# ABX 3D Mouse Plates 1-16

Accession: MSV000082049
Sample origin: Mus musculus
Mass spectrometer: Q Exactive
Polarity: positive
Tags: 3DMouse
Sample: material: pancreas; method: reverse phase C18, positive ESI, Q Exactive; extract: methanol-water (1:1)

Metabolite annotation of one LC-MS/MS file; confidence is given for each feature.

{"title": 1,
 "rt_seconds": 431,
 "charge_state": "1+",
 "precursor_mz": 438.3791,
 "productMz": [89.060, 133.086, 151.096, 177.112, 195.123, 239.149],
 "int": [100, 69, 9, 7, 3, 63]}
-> Ion C23H52NO6+, likely [M+NH4]+ of C23H48O6; structure open. Class: Organooxygen compounds.
Possible structures for C23H48O6 [M+NH4]+ (probability): 13% 2-[2-[2-[2-(2-tridecoxyethoxy)ethoxy]ethoxy]ethoxy]ethanol, CCCCCCCCCCCCCOCCOCCOCCOCCOCCO; 8% CCCCCCCCCCCC(C)OCCOCCOCCOCCOCCO (in silico); 3% CCCCCCCC(CCCCC)OCCOCCOCCOCCOCCO; 76% something else

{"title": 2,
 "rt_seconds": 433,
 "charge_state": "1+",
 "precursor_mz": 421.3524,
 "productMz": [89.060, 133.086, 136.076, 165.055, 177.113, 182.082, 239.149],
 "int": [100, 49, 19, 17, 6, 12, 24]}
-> Ion C23H49O6+, likely [M+H]+ of C23H48O6; structure open. Class: Organooxygen compounds.
Possible structures for C23H48O6 [M+H]+ (probability): 16% 2-[2-[2-[2-(2-tridecoxyethoxy)ethoxy]ethoxy]ethoxy]ethanol, CCCCCCCCCCCCCOCCOCCOCCOCCOCCO; 8% CCCCCCCCCCCC(C)OCCOCCOCCOCCOCCO (in silico); 76% something else

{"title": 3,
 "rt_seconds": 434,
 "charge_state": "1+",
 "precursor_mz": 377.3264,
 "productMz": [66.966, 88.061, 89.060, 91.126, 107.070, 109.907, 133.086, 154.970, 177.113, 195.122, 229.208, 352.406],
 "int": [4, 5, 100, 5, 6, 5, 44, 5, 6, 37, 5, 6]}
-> Fragments: 195.122 C8H19O5+, 107.070 C4H11O3+. Ion C21H45O5+, likely [M+H]+ of C21H44O5; structure open. Class: Organooxygen compounds.
Possible structures for C21H44O5 [M+H]+ (probability): 46% 2-[2-[2-(2-tridecoxyethoxy)ethoxy]ethoxy]ethanol, CCCCCCCCCCCCCOCCOCCOCCOCCO; 3% 2-[2-[2-[2-(11-methyldodecoxy)ethoxy]ethoxy]ethoxy]ethanol, CC(C)CCCCCCCCCCOCCOCCOCCOCCO; 51% something else

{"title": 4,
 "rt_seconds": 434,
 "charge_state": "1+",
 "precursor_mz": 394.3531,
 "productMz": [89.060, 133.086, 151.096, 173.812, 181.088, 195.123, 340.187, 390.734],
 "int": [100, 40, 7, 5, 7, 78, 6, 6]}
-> Ion C21H48NO5+, likely [M+NH4]+ of C21H44O5; structure open.
Possible structures for C21H44O5 [M+NH4]+ (probability): 13% 2-[2-[2-(2-tridecoxyethoxy)ethoxy]ethoxy]ethanol, CCCCCCCCCCCCCOCCOCCOCCOCCO; 6% 2-[2-[2-(2-tridecan-7-yloxyethoxy)ethoxy]ethoxy]ethanol, CCCCCCC(CCCCCC)OCCOCCOCCOCCO; 4% CCCCCCCCCCCC(C)OCCOCCOCCOCCO (in silico); 77% something else

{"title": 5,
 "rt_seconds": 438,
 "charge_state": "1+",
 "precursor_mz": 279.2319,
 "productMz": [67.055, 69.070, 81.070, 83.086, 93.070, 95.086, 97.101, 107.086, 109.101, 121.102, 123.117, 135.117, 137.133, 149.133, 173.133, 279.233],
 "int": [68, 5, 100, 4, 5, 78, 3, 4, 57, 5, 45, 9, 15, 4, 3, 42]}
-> Ion formula C18H31O2+; adduct and structure open.

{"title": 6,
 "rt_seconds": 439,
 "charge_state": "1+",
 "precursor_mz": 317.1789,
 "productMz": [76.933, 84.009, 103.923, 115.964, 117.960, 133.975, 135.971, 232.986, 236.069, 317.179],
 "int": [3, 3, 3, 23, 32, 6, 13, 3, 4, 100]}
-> No annotation.

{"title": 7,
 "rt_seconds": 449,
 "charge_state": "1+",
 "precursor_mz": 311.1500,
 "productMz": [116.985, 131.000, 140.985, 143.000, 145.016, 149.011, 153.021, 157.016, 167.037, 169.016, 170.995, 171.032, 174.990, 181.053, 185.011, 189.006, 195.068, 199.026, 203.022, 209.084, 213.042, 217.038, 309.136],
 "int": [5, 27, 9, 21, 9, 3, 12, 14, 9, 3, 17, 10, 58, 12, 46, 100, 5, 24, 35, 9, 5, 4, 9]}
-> No confident match or formula.

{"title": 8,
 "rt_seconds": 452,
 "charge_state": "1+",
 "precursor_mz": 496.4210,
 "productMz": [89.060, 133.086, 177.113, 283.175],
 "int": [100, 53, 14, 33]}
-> Ion C26H58NO7+, likely [M+NH4]+ of C26H54O7; structure open.
Possible structures for C26H54O7 [M+NH4]+ (probability): 30% 3,6,9,12,15,18-Hexaoxadotriacontan-1-ol, CCCCCCCCCCCCCCOCCOCCOCCOCCOCCOCCO; 7% CCCCCCCCCCCCC(C)OCCOCCOCCOCCOCCOCCO (in silico); 63% something else

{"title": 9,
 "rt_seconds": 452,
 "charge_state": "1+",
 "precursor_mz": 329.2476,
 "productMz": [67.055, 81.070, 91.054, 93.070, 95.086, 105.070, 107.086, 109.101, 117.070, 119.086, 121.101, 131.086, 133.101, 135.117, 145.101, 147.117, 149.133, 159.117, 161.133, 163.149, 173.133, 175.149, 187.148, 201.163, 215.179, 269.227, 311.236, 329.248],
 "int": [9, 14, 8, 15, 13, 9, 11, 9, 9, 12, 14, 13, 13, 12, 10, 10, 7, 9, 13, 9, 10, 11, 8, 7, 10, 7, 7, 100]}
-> Ion formula C22H33O2+; adduct and structure open. Class: Fatty Acyls.

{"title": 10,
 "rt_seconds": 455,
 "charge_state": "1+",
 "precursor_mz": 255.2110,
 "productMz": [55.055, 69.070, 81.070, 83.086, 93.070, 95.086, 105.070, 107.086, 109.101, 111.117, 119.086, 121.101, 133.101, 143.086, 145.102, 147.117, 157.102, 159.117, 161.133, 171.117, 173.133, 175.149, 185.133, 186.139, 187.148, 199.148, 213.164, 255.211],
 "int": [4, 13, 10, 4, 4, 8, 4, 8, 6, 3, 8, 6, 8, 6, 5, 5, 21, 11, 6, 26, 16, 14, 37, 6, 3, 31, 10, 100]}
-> Ion formula C19H27+; adduct and structure open.

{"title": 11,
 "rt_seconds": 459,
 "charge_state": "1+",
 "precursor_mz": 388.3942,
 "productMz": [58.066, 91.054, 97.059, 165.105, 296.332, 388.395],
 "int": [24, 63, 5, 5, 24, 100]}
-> [M]+ of C27H50N: N-Benzyldimethylstearyl ammonium, CCCCCCCCCCCCCCCCCC[N+](C)(C)Cc1ccccc1, or an isomer much like it. Class: Benzene and substituted derivatives.
Possible structures for C27H50N [M]+ (probability): 97% N-Benzyldimethylstearyl ammonium, CCCCCCCCCCCCCCCCCC[N+](C)(C)Cc1ccccc1; 3% something else

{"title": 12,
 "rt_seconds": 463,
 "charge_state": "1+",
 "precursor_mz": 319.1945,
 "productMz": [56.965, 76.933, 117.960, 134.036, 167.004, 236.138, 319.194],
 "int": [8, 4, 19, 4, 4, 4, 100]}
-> No annotation.

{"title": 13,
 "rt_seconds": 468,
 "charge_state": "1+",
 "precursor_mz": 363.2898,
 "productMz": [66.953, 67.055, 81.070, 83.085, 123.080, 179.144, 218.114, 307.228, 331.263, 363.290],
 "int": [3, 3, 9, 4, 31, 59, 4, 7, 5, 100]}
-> Peaks explained: 179.144 C12H19O+, 123.080 C8H11O+, 81.070 C6H9+. Ion formula C23H39O3+; adduct and structure open. Class: Fatty Acyls.

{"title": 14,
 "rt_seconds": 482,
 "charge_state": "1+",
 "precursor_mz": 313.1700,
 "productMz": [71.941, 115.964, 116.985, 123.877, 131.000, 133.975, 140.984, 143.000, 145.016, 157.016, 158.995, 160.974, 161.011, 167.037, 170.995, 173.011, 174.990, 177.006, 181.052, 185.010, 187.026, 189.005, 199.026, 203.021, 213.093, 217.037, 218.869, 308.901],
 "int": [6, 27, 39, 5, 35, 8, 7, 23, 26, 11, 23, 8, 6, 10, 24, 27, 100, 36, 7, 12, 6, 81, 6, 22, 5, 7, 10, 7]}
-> No confident match or formula.

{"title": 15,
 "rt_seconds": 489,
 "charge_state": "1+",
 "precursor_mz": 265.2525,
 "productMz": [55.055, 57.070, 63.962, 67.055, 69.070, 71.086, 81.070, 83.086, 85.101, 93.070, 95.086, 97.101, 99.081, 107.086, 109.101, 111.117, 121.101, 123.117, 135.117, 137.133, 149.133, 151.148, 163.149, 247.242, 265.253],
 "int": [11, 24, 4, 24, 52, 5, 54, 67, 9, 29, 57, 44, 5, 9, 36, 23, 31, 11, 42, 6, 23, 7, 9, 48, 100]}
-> FA 18:1, C18H34O2, [M+H-H2O]+ (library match). Double-bond position and branching are not determined. Compound class: fatty acid.

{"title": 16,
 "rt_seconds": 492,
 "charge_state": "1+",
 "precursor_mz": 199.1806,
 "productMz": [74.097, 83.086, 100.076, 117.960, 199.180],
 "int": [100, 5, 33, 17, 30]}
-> Fragments: 100.076 C5H10NO+, 83.086 C6H11+, 74.097 C4H12N+. Ion C11H23N2O+, likely [M+H]+ of C11H22N2O; structure open. Class: Organic carbonic acids and derivatives.
Possible structures for C11H22N2O [M+H]+ (probability): 15% 3-cyclohexyl-1,1-diethylurea, CCN(CC)C(=O)NC1CCCCC1; 85% something else

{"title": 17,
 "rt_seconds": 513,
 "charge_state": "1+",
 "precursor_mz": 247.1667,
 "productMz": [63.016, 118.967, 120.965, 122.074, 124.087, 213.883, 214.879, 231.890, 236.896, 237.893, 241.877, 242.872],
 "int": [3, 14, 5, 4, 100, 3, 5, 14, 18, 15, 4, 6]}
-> Ion formula C12H19N6+; adduct and structure open.

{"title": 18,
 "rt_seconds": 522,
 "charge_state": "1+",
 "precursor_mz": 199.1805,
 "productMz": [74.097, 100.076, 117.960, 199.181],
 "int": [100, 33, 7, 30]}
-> Ion C11H23N2O+, likely [M+H]+ of C11H22N2O; structure open. Class: Organic carbonic acids and derivatives.
Possible structures for C11H22N2O [M+H]+ (probability): 35% 3-cyclohexyl-1,1-diethylurea, CCN(CC)C(=O)NC1CCCCC1; 65% something else

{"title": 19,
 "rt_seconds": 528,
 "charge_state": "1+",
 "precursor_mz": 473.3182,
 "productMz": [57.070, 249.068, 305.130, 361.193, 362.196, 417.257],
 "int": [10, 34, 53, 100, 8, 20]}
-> Ion C29H46O3P+, likely [M+H]+ of C29H45O3P; structure open. Class: Benzene and substituted derivatives.
Possible structures for C29H45O3P [M+H]+ (probability): 25% CC(C)(C)c1ccc(OP(C)(=O)Oc2ccc(C(C)(C)C)cc2C(C)(C)C)c(C(C)(C)C)c1; 14% bis(2,4-ditert-butylphenyl) methyl phosphite, COP(Oc1ccc(C(C)(C)C)cc1C(C)(C)C)Oc1ccc(C(C)(C)C)cc1C(C)(C)C; 11% Cc1cc(C(C)(C)C)c(OP(O)Oc2ccc(C(C)(C)C)cc2C(C)(C)C)c(C(C)(C)C)c1; 50% something else

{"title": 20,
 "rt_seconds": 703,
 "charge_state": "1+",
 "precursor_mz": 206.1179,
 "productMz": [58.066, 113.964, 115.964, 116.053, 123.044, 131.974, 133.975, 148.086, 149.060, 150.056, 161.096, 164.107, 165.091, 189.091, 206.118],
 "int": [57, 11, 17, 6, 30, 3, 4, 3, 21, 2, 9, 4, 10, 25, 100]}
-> Ion formula C12H16NO2+; adduct and structure open.

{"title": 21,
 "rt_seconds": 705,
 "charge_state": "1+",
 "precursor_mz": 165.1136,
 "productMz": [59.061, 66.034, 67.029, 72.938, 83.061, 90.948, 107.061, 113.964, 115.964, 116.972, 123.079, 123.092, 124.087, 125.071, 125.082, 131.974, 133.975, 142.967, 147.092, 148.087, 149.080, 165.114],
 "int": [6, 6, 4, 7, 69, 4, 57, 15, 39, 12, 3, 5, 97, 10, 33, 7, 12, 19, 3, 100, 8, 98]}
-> Peaks explained: 148.087 C8H10N3+, 124.087 C6H10N3+, 83.061 C4H7N2+. Ion formula C8H13N4+; adduct and structure open.

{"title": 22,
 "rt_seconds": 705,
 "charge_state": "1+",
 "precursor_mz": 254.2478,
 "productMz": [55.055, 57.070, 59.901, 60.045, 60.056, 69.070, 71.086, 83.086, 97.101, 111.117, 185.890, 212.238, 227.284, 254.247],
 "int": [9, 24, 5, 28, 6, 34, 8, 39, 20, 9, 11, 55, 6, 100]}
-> Ion formula C16H32NO+; adduct and structure open.
